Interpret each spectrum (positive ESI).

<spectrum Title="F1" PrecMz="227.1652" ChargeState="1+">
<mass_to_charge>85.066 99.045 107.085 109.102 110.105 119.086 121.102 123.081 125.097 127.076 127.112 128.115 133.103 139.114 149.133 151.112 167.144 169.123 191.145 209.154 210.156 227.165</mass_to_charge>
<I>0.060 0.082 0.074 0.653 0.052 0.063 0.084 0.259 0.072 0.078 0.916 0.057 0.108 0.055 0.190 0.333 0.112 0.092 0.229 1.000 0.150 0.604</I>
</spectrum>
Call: Ion C13H23O3+, likely [M+H]+ of C13H22O3; structure open. (p = 0.89). RT 170 s.
Fragment ions: 85.066 C5H9O+; 99.045 C5H7O2+; 107.085 C8H11+; 109.102 C8H13+; 119.086 C9H11+; 121.102 C9H13+; 123.081 C8H11O+; 125.097 C8H13O+; 127.076 C7H11O2+; 127.112 C8H15O+; 149.133 C11H17+; 151.112 C10H15O+; 167.144 C11H19O+; 169.123 C10H17O2+; 191.145 C13H19O+; 209.154 C13H21O2+; 227.165 C13H23O3+ precursor
Possible structures for C13H22O3 [M+H]+ (probability): 19% 6,6-dimethyl-2,5,10-undecanetrione, CC(=O)CCCC(C)(C)C(=O)CCC(C)=O; 81% something else

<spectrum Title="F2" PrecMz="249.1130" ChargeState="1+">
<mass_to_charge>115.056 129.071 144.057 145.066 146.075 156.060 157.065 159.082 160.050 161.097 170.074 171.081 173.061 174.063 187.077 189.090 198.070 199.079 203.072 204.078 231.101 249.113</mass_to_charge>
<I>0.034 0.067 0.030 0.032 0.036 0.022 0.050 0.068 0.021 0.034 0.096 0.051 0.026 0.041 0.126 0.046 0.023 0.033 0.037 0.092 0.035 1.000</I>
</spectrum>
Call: The ion is C14H17O4+. (p = 1.00). RT 164 s.
Fragment ions: 129.071 C10H9+; 144.057 C10H8O+•; 145.066 C10H9O+; 157.065 C11H9O+; 159.082 C11H11O+; 161.097 C11H13O+; 170.074 C12H10O+•; 171.081 C12H11O+; 173.061 C11H9O2+; 187.077 C12H11O2+; 198.070 C13H10O2+•; 203.072 C12H11O3+; 204.078 C12H12O3+•; 249.113 C14H17O4+ precursor

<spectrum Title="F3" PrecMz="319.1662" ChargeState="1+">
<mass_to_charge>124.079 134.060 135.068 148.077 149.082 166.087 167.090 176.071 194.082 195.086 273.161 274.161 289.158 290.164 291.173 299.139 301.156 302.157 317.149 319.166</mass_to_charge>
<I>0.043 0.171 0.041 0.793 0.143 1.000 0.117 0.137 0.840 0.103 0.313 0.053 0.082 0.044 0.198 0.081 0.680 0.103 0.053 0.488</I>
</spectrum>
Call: The ion is C17H23N2O4+. (p = 1.00). RT 198 s.
Fragment ions: 134.060 C8H8NO+; 148.077 C9H10NO+; 166.087 C9H12NO2+; 176.071 C10H10NO2+; 194.082 C10H12NO3+; 273.161 C16H21N2O2+; 289.158 C16H21N2O3+; 291.173 C16H23N2O3+; 301.156 C17H21N2O3+; 319.166 C17H23N2O4+ precursor

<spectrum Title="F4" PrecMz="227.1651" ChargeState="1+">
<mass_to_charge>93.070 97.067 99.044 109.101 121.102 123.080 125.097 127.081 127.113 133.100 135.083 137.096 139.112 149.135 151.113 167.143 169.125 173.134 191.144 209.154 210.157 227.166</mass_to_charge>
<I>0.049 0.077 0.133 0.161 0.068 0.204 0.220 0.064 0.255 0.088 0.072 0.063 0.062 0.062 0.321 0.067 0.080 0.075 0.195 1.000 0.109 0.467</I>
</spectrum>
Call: Ion C13H23O3+, likely [M+H]+ of C13H22O3; structure open. (p = 0.87). RT 171 s.
Fragment ions: 93.070 C7H9+; 99.044 C5H7O2+; 109.101 C8H13+; 121.102 C9H13+; 123.080 C8H11O+; 125.097 C8H13O+; 127.113 C8H15O+; 137.096 C9H13O+; 139.112 C9H15O+; 151.113 C10H15O+; 167.143 C11H19O+; 173.134 C13H17+; 191.144 C13H19O+; 209.154 C13H21O2+; 227.166 C13H23O3+ precursor
Possible structures for C13H22O3 [M+H]+ (probability): 19% 6,6-dimethyl-2,5,10-undecanetrione, CC(=O)CCCC(C)(C)C(=O)CCC(C)=O; 81% something else

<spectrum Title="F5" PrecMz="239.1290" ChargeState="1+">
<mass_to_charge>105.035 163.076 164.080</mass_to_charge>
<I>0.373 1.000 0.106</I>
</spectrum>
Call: Ion C13H19O4+, likely [M+H]+ of C13H18O4; structure open. Class: Benzene and substituted derivatives. (p = 1.00). RT 235 s.
Fragment ions: 105.035 C7H5O+; 163.076 C10H11O2+
Possible structures for C13H18O4 [M+H]+ (probability): 30% 1-(2-hydroxypropoxy)propan-2-yl benzoate, CC(O)COCC(C)OC(=O)c1ccccc1; 12% 3-(3-hydroxypropoxy)propyl benzoate, O=C(OCCCOCCCO)c1ccccc1; 6% 2-(2-hydroxypropoxy)propyl benzoate, CC(O)COC(C)COC(=O)c1ccccc1; 6% 1-(1-hydroxypropan-2-yloxy)propan-2-yl benzoate, CC(CO)OCC(C)OC(=O)c1ccccc1; 3% 2-(1-hydroxypropan-2-yloxy)propyl benzoate, CC(CO)OC(C)COC(=O)c1ccccc1; 43% something else

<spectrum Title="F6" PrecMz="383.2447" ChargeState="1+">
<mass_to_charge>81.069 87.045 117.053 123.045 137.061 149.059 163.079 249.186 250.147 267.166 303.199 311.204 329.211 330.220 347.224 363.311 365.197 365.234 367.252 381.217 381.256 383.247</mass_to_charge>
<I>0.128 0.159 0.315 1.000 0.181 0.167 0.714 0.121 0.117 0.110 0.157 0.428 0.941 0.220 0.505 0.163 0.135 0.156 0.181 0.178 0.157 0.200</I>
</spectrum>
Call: The ion is C21H35O6+. (p = 0.91). RT 226 s.
Fragment ions: 81.069 C6H9+; 87.045 C4H7O2+; 123.045 C7H7O2+; 137.061 C8H9O2+; 249.186 C16H25O2+; 303.199 C19H27O3+; 311.204 C21H27O2+; 329.211 C21H29O3+; 330.220 C21H30O3+•; 347.224 C21H31O4+; 365.234 C21H33O5+; 383.247 C21H35O6+ precursor
Possible structures for C21H34O6 [M+H]+ (probability): 14% Sarcostin, CC(O)C1(O)CCC2(O)C3(O)CC=C4CC(O)CCC4(C)C3CC(O)C12C; 4% CC(O)C1CCC2(O)C3(O)CC=C4CC(O)CCC4(C)C3C(O)C(O)C12C; 4% CC(O)C1(O)CCC2(O)C3CC=C4CC(O)CCC4(C)C3C(O)C(O)C12C; 78% something else

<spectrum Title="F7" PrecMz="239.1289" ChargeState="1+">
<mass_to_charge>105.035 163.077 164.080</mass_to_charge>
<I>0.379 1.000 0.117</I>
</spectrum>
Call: Ion C13H19O4+, likely [M+H]+ of C13H18O4; structure open. Class: Benzene and substituted derivatives. (p = 1.00). RT 233 s.
Fragment ions: 105.035 C7H5O+; 163.077 C10H11O2+
Possible structures for C13H18O4 [M+H]+ (probability): 30% 1-(2-hydroxypropoxy)propan-2-yl benzoate, CC(O)COCC(C)OC(=O)c1ccccc1; 12% 3-(3-hydroxypropoxy)propyl benzoate, O=C(OCCCOCCCO)c1ccccc1; 6% 2-(2-hydroxypropoxy)propyl benzoate, CC(O)COC(C)COC(=O)c1ccccc1; 6% 1-(1-hydroxypropan-2-yloxy)propan-2-yl benzoate, CC(CO)OCC(C)OC(=O)c1ccccc1; 3% 2-(1-hydroxypropan-2-yloxy)propyl benzoate, CC(CO)OC(C)COC(=O)c1ccccc1; 43% something else

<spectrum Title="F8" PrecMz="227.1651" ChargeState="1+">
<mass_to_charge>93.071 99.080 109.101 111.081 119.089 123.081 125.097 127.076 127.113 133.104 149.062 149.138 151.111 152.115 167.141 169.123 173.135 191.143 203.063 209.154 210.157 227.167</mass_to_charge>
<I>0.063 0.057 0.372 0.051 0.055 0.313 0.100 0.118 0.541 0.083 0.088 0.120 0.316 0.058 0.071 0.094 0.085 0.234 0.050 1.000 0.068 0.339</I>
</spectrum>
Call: The ion is C13H23O3+. (p = 1.00). RT 168 s.
Fragment ions: 93.071 C7H9+; 99.080 C6H11O+; 109.101 C8H13+; 111.081 C7H11O+; 123.081 C8H11O+; 125.097 C8H13O+; 127.076 C7H11O2+; 127.113 C8H15O+; 169.123 C10H17O2+; 191.143 C13H19O+; 209.154 C13H21O2+; 227.167 C13H23O3+ precursor

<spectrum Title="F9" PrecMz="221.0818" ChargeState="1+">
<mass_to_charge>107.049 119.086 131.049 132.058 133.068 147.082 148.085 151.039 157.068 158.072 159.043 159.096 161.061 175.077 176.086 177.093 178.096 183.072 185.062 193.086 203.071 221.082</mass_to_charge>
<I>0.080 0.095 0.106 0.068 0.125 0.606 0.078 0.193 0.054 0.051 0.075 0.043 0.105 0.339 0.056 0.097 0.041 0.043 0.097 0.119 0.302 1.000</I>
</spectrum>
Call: The ion is C12H13O4+. (p = 1.00). RT 199 s.
Fragment ions: 107.049 C7H7O+; 119.086 C9H11+; 131.049 C9H7O+; 132.058 C9H8O+•; 147.082 C10H11O+; 151.039 C8H7O3+; 161.061 C10H9O2+; 175.077 C11H11O2+; 177.093 C11H13O2+; 185.062 C12H9O2+; 193.086 C11H13O3+; 203.071 C12H11O3+; 221.082 C12H13O4+ precursor

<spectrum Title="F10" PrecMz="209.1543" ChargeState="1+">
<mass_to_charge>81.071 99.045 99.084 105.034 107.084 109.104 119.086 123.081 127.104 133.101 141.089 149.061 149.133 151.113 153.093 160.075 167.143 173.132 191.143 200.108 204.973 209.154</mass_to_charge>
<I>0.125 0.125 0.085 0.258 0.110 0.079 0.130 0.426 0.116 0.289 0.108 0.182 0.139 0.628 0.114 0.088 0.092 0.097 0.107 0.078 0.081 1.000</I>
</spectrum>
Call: The ion is C13H21O2+. (p = 0.99). RT 171 s.
Fragment ions: 81.071 C6H9+; 99.045 C5H7O2+; 105.034 C7H5O+; 119.086 C9H11+; 123.081 C8H11O+; 133.101 C10H13+; 149.133 C11H17+; 151.113 C10H15O+; 153.093 C9H13O2+; 167.143 C11H19O+; 173.132 C13H17+; 191.143 C13H19O+; 209.154 C13H21O2+ precursor

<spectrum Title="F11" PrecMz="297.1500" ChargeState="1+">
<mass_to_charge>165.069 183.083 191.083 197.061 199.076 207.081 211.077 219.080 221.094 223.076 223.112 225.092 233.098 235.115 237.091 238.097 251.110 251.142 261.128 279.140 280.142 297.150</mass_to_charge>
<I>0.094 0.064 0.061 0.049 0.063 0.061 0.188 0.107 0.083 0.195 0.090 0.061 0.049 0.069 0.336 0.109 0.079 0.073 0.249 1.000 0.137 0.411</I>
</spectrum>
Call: The ion is C19H21O3+. (p = 1.00). RT 184 s.
Fragment ions: 197.061 C13H9O2+; 199.076 C13H11O2+; 207.081 C15H11O+; 211.077 C14H11O2+; 223.076 C15H11O2+; 223.112 C16H15O+; 225.092 C15H13O2+; 233.098 C17H13O+; 235.115 C17H15O+; 237.091 C16H13O2+; 251.110 C17H15O2+; 261.128 C19H17O+; 279.140 C19H19O2+; 297.150 C19H21O3+ precursor

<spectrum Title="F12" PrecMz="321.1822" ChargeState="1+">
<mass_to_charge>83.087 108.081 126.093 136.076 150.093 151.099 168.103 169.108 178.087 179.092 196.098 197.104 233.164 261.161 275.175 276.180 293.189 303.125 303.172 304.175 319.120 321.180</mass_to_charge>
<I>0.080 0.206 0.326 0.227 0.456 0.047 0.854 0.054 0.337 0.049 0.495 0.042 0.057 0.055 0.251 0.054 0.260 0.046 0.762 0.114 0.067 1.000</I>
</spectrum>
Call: Ion C17H25N2O4+, likely [M+H]+ of C17H24N2O4; structure open. (p = 0.90). RT 201 s.
Fragment ions: 83.087 C6H11+; 108.081 C7H10N+; 126.093 C7H12NO+; 136.076 C8H10NO+; 150.093 C9H12NO+; 168.103 C9H14NO2+; 178.087 C10H12NO2+; 196.098 C10H14NO3+; 261.161 C15H21N2O2+; 275.175 C16H23N2O2+; 293.189 C16H25N2O3+; 303.172 C17H23N2O3+; 321.180 C17H25N2O4+ precursor

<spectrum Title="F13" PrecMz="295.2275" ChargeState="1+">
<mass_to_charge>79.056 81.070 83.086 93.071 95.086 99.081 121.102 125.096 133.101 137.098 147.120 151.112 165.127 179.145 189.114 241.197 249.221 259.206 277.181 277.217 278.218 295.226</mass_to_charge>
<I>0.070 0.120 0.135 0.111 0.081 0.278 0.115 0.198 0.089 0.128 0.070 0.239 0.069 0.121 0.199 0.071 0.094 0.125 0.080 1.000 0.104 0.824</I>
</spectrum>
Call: The ion is C18H31O3+. Class: Fatty Acyls. (p = 1.00). RT 242 s.
Fragment ions: 81.070 C6H9+; 83.086 C6H11+; 93.071 C7H9+; 95.086 C7H11+; 99.081 C6H11O+; 121.102 C9H13+; 125.096 C8H13O+; 137.098 C9H13O+; 151.112 C10H15O+; 165.127 C11H17O+; 241.197 C18H25+; 249.221 C17H29O+; 259.206 C18H27O+; 277.217 C18H29O2+; 295.226 C18H31O3+ precursor

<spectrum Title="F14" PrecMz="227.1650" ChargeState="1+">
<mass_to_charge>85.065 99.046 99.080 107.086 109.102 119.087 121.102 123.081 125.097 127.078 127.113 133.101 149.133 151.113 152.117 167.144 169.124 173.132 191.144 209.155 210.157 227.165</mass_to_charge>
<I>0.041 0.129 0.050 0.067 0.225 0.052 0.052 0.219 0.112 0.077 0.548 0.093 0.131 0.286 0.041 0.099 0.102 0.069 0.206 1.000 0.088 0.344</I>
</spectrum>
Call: Ion C13H23O3+, likely [M+H]+ of C13H22O3; structure open. (p = 0.89). RT 171 s.
Fragment ions: 85.065 C5H9O+; 99.046 C5H7O2+; 99.080 C6H11O+; 107.086 C8H11+; 109.102 C8H13+; 119.087 C9H11+; 121.102 C9H13+; 123.081 C8H11O+; 125.097 C8H13O+; 127.113 C8H15O+; 133.101 C10H13+; 149.133 C11H17+; 151.113 C10H15O+; 167.144 C11H19O+; 169.124 C10H17O2+; 173.132 C13H17+; 191.144 C13H19O+; 209.155 C13H21O2+; 227.165 C13H23O3+ precursor
Possible structures for C13H22O3 [M+H]+ (probability): 19% 6,6-dimethyl-2,5,10-undecanetrione, CC(=O)CCCC(C)(C)C(=O)CCC(C)=O; 81% something else

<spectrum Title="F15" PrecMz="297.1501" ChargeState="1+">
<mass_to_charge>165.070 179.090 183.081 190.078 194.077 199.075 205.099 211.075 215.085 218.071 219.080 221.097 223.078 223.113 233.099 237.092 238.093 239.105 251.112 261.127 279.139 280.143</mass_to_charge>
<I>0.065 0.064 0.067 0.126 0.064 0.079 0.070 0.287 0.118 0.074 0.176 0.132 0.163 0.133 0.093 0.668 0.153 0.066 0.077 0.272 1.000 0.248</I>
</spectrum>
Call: The ion is C19H21O3+. (p = 1.00). RT 183 s.
Fragment ions: 165.070 C13H9+; 183.081 C13H11O+; 190.078 C15H10+•; 199.075 C13H11O2+; 219.080 C16H11O+; 221.097 C16H13O+; 223.078 C15H11O2+; 223.113 C16H15O+; 233.099 C17H13O+; 237.092 C16H13O2+; 261.127 C19H17O+; 279.139 C19H19O2+

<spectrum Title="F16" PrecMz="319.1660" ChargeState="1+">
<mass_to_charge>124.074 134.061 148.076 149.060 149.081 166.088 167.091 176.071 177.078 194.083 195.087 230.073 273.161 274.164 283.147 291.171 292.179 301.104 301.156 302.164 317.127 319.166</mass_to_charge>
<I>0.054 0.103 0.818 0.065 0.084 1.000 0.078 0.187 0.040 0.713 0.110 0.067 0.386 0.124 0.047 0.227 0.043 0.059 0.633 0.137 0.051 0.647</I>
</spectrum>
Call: The ion is C17H23N2O4+. (p = 1.00). RT 192 s.
Fragment ions: 134.061 C8H8NO+; 148.076 C9H10NO+; 149.060 C9H9O2+; 166.088 C9H12NO2+; 176.071 C10H10NO2+; 194.083 C10H12NO3+; 273.161 C16H21N2O2+; 283.147 C17H19N2O2+; 291.171 C16H23N2O3+; 301.156 C17H21N2O3+; 302.164 C17H22N2O3+•; 319.166 C17H23N2O4+ precursor

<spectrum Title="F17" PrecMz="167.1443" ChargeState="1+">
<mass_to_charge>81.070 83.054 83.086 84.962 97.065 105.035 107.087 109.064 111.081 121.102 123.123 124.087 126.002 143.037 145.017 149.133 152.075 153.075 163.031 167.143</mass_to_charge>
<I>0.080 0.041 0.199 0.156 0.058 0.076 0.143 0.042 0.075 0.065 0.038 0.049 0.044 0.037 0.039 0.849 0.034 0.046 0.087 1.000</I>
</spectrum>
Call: Ion C11H19O+, likely [M+H]+ of C11H18O; structure open. (p = 0.90). RT 226 s.
Fragment ions: 81.070 C6H9+; 83.086 C6H11+; 97.065 C6H9O+; 107.087 C8H11+; 111.081 C7H11O+; 121.102 C9H13+; 149.133 C11H17+; 167.143 C11H19O+ precursor
Possible structures for C11H20O2 [M+H-H2O]+ (probability): 7% gamma-Undecalactone, CCCCCCCC1CCC(=O)O1; 4% delta-Undecalactone, CCCCCCC1CCCC(=O)O1; 89% something else

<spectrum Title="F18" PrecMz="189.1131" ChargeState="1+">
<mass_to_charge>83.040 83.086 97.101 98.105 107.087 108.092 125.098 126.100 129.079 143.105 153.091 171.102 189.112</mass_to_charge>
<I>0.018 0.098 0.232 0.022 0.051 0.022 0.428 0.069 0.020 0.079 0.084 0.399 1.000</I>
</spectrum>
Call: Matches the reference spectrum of Azelaic acid. Formula C9H16O4, ion [M+H]+, structure O=C(O)CCCCCCCC(=O)O. Belongs to Lipids and lipid-like molecules > Fatty Acyls. RT 178 s.
Fragment ions: 83.086 C6H11+; 97.101 C7H13+; 107.087 C8H11+; 125.098 C8H13O+; 171.102 C9H15O3+; 189.112 C9H17O4+ precursor

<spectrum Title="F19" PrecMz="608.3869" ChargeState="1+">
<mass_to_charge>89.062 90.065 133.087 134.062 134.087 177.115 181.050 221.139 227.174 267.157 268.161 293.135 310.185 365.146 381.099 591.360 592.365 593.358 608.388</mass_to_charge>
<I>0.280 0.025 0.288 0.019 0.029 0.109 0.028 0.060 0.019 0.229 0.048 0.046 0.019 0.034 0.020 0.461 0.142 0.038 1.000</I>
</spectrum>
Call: The ion is C26H58NO14+. Class: Organooxygen compounds. (p = 0.99). RT 169 s.
Fragment ions: 133.087 C6H13O3+; 177.115 C11H15NO+•; 181.050 C9H9O4+; 221.139 C10H21O5+; 591.360 C26H55O14+; 608.388 C26H58NO14+ precursor

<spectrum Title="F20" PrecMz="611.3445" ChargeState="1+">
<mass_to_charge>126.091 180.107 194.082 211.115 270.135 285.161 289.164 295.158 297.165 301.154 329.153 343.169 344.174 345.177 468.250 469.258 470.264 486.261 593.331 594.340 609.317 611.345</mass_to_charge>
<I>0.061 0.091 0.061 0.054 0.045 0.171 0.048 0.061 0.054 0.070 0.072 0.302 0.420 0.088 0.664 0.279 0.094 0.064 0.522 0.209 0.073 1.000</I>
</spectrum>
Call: Ion C33H47N4O7+, likely [M+H]+ of C33H46N4O7; structure open. Class: Tetrapyrroles and derivatives. (p = 0.94). RT 201 s.
Fragment ions: 194.082 C10H12NO3+; 270.135 C13H20NO5+; 285.161 C17H21N2O2+; 297.165 C23H21+; 329.153 C18H21N2O4+; 344.174 C16H26NO7+; 468.250 C26H34N3O5+; 469.258 C28H37O6+; 486.261 C26H36N3O6+; 594.340 C33H46N4O6+•; 611.345 C33H47N4O7+ precursor
Possible structures for C33H46N4O7 [M+H]+ (probability): 6% CCC1C(C=C2NC(Cc3[nH]c(CC4NC(=O)C(C(C)O)=C4C)c(C)c3CCC(=O)O)=C(CCC(=O)O)C2C)NC(=O)C1C; 6% CC=C1C(O)NC(Cc2[nH]c(C=c3[nH]c(=C(O)C4NC(=O)C(C)C4CC)c(C)c3CCC(=O)O)c(CCC(=O)O)c2C)C1C; 88% something else

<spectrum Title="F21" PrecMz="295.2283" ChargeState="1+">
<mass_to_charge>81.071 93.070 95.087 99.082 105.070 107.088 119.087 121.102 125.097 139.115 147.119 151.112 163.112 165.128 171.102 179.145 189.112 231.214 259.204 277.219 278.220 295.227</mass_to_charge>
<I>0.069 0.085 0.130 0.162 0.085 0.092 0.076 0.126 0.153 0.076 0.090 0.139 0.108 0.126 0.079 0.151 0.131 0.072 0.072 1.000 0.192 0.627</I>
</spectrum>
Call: The ion is C18H31O3+. (p = 1.00). RT 242 s.
Fragment ions: 81.071 C6H9+; 93.070 C7H9+; 99.082 C6H11O+; 105.070 C8H9+; 119.087 C9H11+; 121.102 C9H13+; 125.097 C8H13O+; 147.119 C11H15+; 151.112 C10H15O+; 163.112 C11H15O+; 165.128 C11H17O+; 171.102 C9H15O3+; 179.145 C12H19O+; 277.219 C18H29O2+; 295.227 C18H31O3+ precursor

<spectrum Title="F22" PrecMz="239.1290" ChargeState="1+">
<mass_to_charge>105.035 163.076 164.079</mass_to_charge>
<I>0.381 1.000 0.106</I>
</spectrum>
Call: Ion C13H19O4+, likely [M+H]+ of C13H18O4; structure open. Class: Benzene and substituted derivatives. (p = 1.00). RT 229 s.
Fragment ions: 105.035 C7H5O+; 163.076 C10H11O2+
Possible structures for C13H18O4 [M+H]+ (probability): 30% 1-(2-hydroxypropoxy)propan-2-yl benzoate, CC(O)COCC(C)OC(=O)c1ccccc1; 12% 3-(3-hydroxypropoxy)propyl benzoate, O=C(OCCCOCCCO)c1ccccc1; 6% 2-(2-hydroxypropoxy)propyl benzoate, CC(O)COC(C)COC(=O)c1ccccc1; 6% 1-(1-hydroxypropan-2-yloxy)propan-2-yl benzoate, CC(CO)OCC(C)OC(=O)c1ccccc1; 3% 2-(1-hydroxypropan-2-yloxy)propyl benzoate, CC(CO)OC(C)COC(=O)c1ccccc1; 43% something else

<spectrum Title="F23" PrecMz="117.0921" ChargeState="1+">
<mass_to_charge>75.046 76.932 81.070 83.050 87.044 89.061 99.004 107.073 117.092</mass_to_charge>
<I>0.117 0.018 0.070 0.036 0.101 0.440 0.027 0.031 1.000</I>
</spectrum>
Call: Ion C6H13O2+, likely [M+H]+ of C6H12O2; structure open. Class: Fatty Acyls. (p = 0.99). RT 198 s.
Fragment ions: 81.070 C6H9+; 83.050 C5H7O+; 87.044 C4H7O2+; 89.061 C4H9O2+; 117.092 C6H13O2+ precursor
Possible structures for C6H12O2 [M+H]+ (probability): 37% hexanoate, CCCCCC(=O)O; 7% 4-Methylvaleric acid, CC(C)CCC(=O)O; 4% 2-Methylvaleric Acid, CCCC(C)C(=O)O; 3% 2,2-dimethylbutyric acid, CCC(C)(C)C(=O)O; 3% 2-ethylbutyric acid, CCC(CC)C(=O)O; 46% something else

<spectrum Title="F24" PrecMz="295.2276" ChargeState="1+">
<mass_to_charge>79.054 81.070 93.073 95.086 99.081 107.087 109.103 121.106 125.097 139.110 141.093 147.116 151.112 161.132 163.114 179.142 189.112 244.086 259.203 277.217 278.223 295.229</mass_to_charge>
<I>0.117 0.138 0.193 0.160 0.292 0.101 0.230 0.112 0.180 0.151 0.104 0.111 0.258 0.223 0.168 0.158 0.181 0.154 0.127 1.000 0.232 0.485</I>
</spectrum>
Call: The ion is C18H31O3+. (p = 1.00). RT 241 s.
Fragment ions: 79.054 C6H7+; 81.070 C6H9+; 95.086 C7H11+; 99.081 C6H11O+; 107.087 C8H11+; 109.103 C8H13+; 125.097 C8H13O+; 141.093 C8H13O2+; 151.112 C10H15O+; 277.217 C18H29O2+; 295.229 C18H31O3+ precursor

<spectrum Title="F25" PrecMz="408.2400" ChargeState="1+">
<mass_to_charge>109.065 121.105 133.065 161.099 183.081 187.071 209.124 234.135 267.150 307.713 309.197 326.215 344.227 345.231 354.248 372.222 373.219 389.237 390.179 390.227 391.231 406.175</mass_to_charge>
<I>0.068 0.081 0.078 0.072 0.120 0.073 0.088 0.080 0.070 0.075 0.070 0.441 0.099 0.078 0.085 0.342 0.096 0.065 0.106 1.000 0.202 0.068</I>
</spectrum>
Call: The ion is C22H34NO6+. (p = 0.90). RT 219 s.
Fragment ions: 109.065 C7H9O+; 133.065 C9H9O+; 183.081 C13H11O+; 234.135 C10H20NO5+; 326.215 C21H28NO2+; 390.227 C22H32NO5+

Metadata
Mass spectrometer: maXis
Run type: blank
Data set: Danone fermentation study
